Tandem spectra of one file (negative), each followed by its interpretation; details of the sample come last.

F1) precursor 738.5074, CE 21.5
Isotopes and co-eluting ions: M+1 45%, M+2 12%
279.2330   100 = C18H31O2-; 476.2775   9 = C23H43NO7P-; 738.5079   28 = C41H73NO8P- (precursor)
Result: [M-H]- of PE 36:4, C41H74NO8P. Confidence 0.96. It comes off at 942 s.

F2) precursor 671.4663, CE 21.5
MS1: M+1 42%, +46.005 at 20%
78.9575   17; 152.9948   34 = C3H6O5P-; 219.2471   10; 255.2331   72 = C16H31O2-; 262.9690   12; 279.2329   26 = C18H31O2-; 391.2262   100 = C19H36O6P-; 409.2352   36 = C19H38O7P-; 415.2255   18 = C21H36O6P-; 671.4641   70 = C37H68O8P- (precursor)
Result: [M-H]- of PA 16:0_18:2, C37H69O8P (rule-based lipid annotation). It comes off at 932 s.

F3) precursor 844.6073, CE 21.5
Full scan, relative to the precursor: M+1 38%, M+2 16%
61.9868   12; 108.9993   5; 279.2335   72 = C18H31O2-; 297.2805   22 = C19H37O2-; 532.8319   6; 574.8355   6; 737.5731   6; 784.5868   100 = C44H83NO8P- (loss of C2H4O2)
Result: PC 18:2_19:0, C45H86NO8P, [M+HCOO]-; phosphatidylcholine by its class-specific fragments. It comes off at 978 s.

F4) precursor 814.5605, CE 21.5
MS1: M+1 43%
78.9575   7; 152.9948   8; 279.2335   8 = C18H31O2-; 311.2961   22 = C20H39O2-; 415.2247   16 = C21H36O6P-; 447.2879   57 = C23H44O6P-; 465.2995   18 = C23H46O7P-; 727.5284   100 = C41H76O8P- (loss of C3H5NO2); 814.5581   30 = C44H81NO10P- (precursor)
Result: [M-H]- of PS 18:2_20:0, C44H82NO10P (rule-based lipid annotation). Chain lengths come from the fragments; sn-positions and double-bond positions are open. It comes off at 984 s.

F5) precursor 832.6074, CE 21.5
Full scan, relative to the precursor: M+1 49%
269.2501   18; 295.2644   61 = C19H35O2-; 772.5858   100 = C43H83NO8P- (loss of C2H4O2)
Result: C45H87NO10P-; most likely C44H86NO8P as [M+HCOO]-. No structure assigned. Likely class: Glycerophospholipids. Confidence 1.00. It comes off at 956 s.

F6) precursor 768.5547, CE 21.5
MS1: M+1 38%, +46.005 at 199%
277.2173   100 = C18H29O2-; 311.2958   31 = C20H39O2-; 508.3386   5; 768.5552   43 = C43H79NO8P- (precursor)
Result: C43H79NO8P-; most likely C43H80NO8P as [M-H]-. No structure assigned. Likely class: Glycerophospholipids. Confidence 1.00. It comes off at 986 s.

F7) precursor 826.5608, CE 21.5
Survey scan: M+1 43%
78.9576   8; 152.9945   11; 277.2166   10 = C18H29O2-; 325.3113   17 = C21H41O2-; 413.2086   16 = C21H34O6P-; 461.3046   57 = C24H46O6P-; 479.3133   20 = C24H48O7P-; 513.6846   7; 739.5285   100 = C42H76O8P- (loss of C3H5NO2); 826.5684   32 = C45H81NO10P- (precursor)
Result: C45H81NO10P-; most likely C45H82NO10P as [M-H]-. No structure assigned. Likely class: Glycerophospholipids. Confidence 0.98. It comes off at 955 s.

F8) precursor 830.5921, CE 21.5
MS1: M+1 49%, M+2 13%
279.2329   72 = C18H31O2-; 283.2642   22 = C18H35O2-; 508.3410   6 = C25H51NO7P-; 770.5706   100 = C43H81NO8P- (loss of C2H4O2)
Result: Level 3: PC 18:0_18:2 | C44H84NO8P | [M+HCOO]-. It comes off at 913 s.

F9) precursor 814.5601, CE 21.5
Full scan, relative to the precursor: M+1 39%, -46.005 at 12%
78.9574   8; 152.9951   6 = C3H6O5P-; 158.9739   6; 279.2315   9; 311.2956   12 = C20H39O2-; 415.2252   14 = C21H36O6P-; 447.2878   50 = C23H44O6P-; 465.3003   19 = C26H44NO4P-•; 727.5284   100 = C41H76O8P- (loss of C3H5NO2); 814.5602   35 = C44H81NO10P- (precursor)
Result: Composition C44H81NO10P-; not identified further. Likely class: Glycerophospholipids. Confidence 1.00. It comes off at 963 s.

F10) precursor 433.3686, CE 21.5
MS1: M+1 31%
389.3785   7 = C27H49O- (loss of CO2); 391.3593   1; 433.3686   100 = C28H49O3- (precursor)
Result: C28H49O3-; most likely C28H50O3 as [M-H]-. No structure assigned. Likely class: Pyrans. Confidence 1.00. It comes off at 902 s.
Ranked candidates for C28H50O3 [M-H]-: 4-hydroxy-6-tricosylpyran-2-one, CCCCCCCCCCCCCCCCCCCCCCCc1cc(O)cc(=O)o1 0.49; not listed 0.51

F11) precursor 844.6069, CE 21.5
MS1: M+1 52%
281.2487   44 = C18H33O2-; 295.2644   41 = C19H35O2-; 481.6942   4; 784.5867   100 = C44H83NO8P- (loss of C2H4O2)
Result: Head-group and chain ions give phosphatidylcholine: PC 18:1_19:1, C45H86NO8P, [M+HCOO]-. It comes off at 921 s.

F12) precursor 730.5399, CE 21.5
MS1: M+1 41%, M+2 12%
255.2325   19 = C16H31O2-; 269.2487   33 = C17H33O2-; 281.2487   95 = C18H33O2-; 295.2639   73 = C19H35O2-; 466.2952   7; 478.1698   7; 479.0352   6; 544.3480   6; 662.6218   5; 730.5378   100 = C40H77NO8P- (precursor)
Result: C40H77NO8P-; most likely C40H78NO8P as [M-H]-. No structure assigned. Likely class: Glycerophospholipids. Confidence 0.99. It comes off at 942 s.

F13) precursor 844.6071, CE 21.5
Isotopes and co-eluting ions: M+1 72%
279.2333   34 = C18H31O2-; 281.2480   7 = C18H33O2-; 293.2484   16 = C19H33O2-; 295.2641   8 = C19H35O2-; 297.2798   10 = C19H37O2-; 784.4389   5; 784.5860   100 = C44H83NO8P- (loss of C2H4O2)
Result: PC 37:2, C45H86NO8P, [M+HCOO]-; phosphatidylcholine by its class-specific fragments. It comes off at 949 s.

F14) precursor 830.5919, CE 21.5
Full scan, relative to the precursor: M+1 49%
279.2330   65 = C18H31O2-; 281.2489   8 = C18H33O2-; 283.2639   22 = C18H35O2-; 508.3410   5 = C25H51NO7P-; 770.4373   6; 770.5711   100 = C43H81NO8P- (loss of C2H4O2); 770.7111   6
Result: [M+HCOO]- of PC 36:2, C44H84NO8P (rule-based lipid annotation). Sum composition; the individual chains are not resolved. It comes off at 924 s.

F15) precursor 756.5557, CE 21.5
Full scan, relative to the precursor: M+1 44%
112.9843   6; 275.2828   5; 279.2329   100 = C18H31O2-; 281.2481   16 = C18H33O2-; 293.2492   6 = C19H33O2-; 295.2639   33 = C19H35O2-; 297.2800   30 = C19H37O2-; 494.3248   9 = C24H49NO7P-; 642.5472   7 = C41H72NO4-; 756.5540   74 = C42H79NO8P- (precursor)
Result: Composition C42H79NO8P-; not identified further. Likely class: Glycerophospholipids. Confidence 1.00. It comes off at 994 s.

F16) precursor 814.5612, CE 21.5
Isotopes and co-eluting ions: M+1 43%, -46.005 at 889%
78.9573   7; 311.2961   17 = C20H39O2-; 447.2879   39 = C23H44O6P-; 495.7208   8; 668.4138   7; 727.5293   100 = C41H76O8P- (loss of C3H5NO2); 814.5589   24 = C44H81NO10P- (precursor)
Result: Composition C44H81NO10P-; not identified further. Likely class: Glycerophospholipids. Confidence 1.00. It comes off at 997 s.

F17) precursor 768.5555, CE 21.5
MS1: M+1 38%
279.2330   100 = C18H31O2-; 281.2485   6 = C18H33O2-; 307.2654   4; 309.2803   45 = C20H37O2-; 506.3238   4 = C25H49NO7P-; 768.5583   57 = C43H79NO8P- (precursor)
Result: C43H79NO8P-; most likely C43H80NO8P as [M-H]-. No structure assigned. Likely class: Glycerophospholipids. Confidence 0.98. It comes off at 936 s.

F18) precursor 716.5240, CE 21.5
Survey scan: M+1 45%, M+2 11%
255.2329   32 = C16H31O2-; 281.2486   100 = C18H33O2-; 452.2784   7 = C21H43NO7P-; 716.5236   49 = C39H75NO8P- (precursor)
Result: Lipid: PE 16:0_18:1 (C39H76NO8P, [M-H]-). It comes off at 912 s.

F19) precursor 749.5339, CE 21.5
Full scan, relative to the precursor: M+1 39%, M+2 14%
112.9844   7; 138.9379   4; 152.9947   4; 158.9738   4; 160.8922   8; 187.9780   4; 255.2331   46 = C16H31O2-; 283.2646   18 = C18H35O2-; 419.2594   5; 749.5336   100 = C40H78O10P- (precursor)
Result: phosphatidylglycerol (or its isomer BMP); PG 16:0_18:0; C40H79O10P; [M-H]-. It comes off at 928 s.

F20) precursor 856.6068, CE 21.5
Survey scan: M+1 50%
62.9606   4; 127.1429   4; 169.2170   4; 277.2169   77 = C18H29O2-; 311.2942   21; 410.0201   4; 536.3720   6 = C27H55NO7P-; 536.7480   4; 796.5859   100 = C45H83NO8P- (loss of C2H4O2)
Result: Fragments are those of a phosphatidylcholine. Mass fits PC 18:3_20:0, C46H86NO8P, as [M+HCOO]-. It comes off at 954 s.

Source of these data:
Organism or sample type: Solanum lycopersicum
Acquired on: Thermo Q Exactive Plus Orbitrap
Study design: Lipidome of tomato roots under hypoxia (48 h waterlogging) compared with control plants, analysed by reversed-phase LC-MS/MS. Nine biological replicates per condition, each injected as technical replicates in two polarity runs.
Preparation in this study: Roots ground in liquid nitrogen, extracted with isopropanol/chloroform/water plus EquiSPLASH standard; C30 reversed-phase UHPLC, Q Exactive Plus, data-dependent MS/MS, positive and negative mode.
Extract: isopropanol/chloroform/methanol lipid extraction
Treatment: hypoxia (48 h waterlogging)
Method: C30 reversed phase, negative mode
Strain: Moneymaker
Material: roots
Dataset: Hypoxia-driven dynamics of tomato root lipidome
